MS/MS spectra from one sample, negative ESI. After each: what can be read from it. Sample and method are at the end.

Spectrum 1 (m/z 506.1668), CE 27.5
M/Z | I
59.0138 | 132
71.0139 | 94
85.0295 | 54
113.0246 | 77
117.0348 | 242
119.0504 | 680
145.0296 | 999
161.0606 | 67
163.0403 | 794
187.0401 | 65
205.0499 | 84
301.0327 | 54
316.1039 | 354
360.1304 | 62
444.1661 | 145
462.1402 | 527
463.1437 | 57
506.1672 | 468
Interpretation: Likely formula C24H29NO11 ([M-H]-, ion C24H28NO11-).
Peaks: 59.0138: C2H3O2- | 71.0139: C3H3O2- | 85.0295: C4H5O2- | 113.0246: C5H5O3- | 117.0348: C8H5O- | 119.0504: C8H7O- | 145.0296: C9H5O2- | 161.0606: C10H9O2- | 163.0403: C9H7O3- | 187.0401: C11H7O3- | 316.1039: C13H18NO8- loss of C11H10O3 | 360.1304: C15H22NO9- loss of C9H6O2 | 444.1661: C23H26NO8- loss of CH2O3 | 462.1402: C22H24NO10- loss of C2H4O | 506.1672: precursor

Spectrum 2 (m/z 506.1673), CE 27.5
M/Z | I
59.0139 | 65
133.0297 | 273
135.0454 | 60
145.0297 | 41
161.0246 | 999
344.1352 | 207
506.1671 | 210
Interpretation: Best formula C24H29NO11 as [M-H]-; not identified further.
Peaks: 59.0139: C2H3O2- | 133.0297: C8H5O2- | 135.0454: C8H7O2- | 145.0297: C9H5O2- | 161.0246: C9H5O3- | 344.1352: C15H22NO8- loss of C9H6O3 | 506.1671: precursor

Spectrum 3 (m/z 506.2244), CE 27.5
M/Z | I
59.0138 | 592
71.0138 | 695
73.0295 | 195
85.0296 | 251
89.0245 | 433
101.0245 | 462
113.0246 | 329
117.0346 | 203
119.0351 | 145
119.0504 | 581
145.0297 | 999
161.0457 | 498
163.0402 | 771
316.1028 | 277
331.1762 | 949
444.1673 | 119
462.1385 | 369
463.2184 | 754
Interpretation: Tentative composition C22H36NO12-.
Peaks: 59.0138: C2H3O2- | 71.0138: C3H3O2- | 73.0295: C3H5O2- | 85.0296: C4H5O2- | 89.0245: C3H5O3- | 101.0245: C4H5O3- | 113.0246: C5H5O3- | 117.0346: C8H5O- | 119.0351: C4H7O4- | 119.0504: C8H7O- | 145.0297: C9H5O2- | 161.0457: C6H9O5- | 163.0402: C9H7O3- | 331.1762: C16H27O7- loss of C6H9NO5 | 463.2184: C21H35O11- loss of HNCO

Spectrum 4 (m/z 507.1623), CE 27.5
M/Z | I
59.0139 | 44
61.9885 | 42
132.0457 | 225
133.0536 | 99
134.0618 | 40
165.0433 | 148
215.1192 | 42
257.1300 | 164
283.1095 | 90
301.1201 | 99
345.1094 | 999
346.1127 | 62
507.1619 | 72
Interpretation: Likely formula C23H28N2O11 ([M-H]-, ion C23H27N2O11-).
Peaks: 59.0139: C2H3O2- | 132.0457: C8H6NO- | 134.0618: C8H8NO- | 165.0433: C8H7NO3-• | 215.1192: C13H15N2O- | 257.1300: C15H17N2O2- | 283.1095: C16H15N2O3- | 301.1201: C16H17N2O4- | 345.1094: C17H17N2O6- loss of C6H10O5 | 507.1619: precursor

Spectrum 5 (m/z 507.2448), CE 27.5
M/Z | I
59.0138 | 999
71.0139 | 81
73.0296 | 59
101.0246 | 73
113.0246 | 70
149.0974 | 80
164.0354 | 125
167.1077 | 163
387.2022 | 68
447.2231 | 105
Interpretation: Ion formula C23H39O12-; adduct and structure open.
Peaks: 59.0138: C2H3O2- | 71.0139: C3H3O2- | 73.0296: C3H5O2- | 101.0246: C4H5O3- | 113.0246: C5H5O3- | 149.0974: C10H13O- | 167.1077: C10H15O2- | 387.2022: C19H31O8- loss of C4H8O4

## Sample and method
Source given for the study: Lygodium japonicum
MS platform: Q Exactive
Data set: Reference metabolome of Lygodium japonicum, several tissues, redundant spectra removed
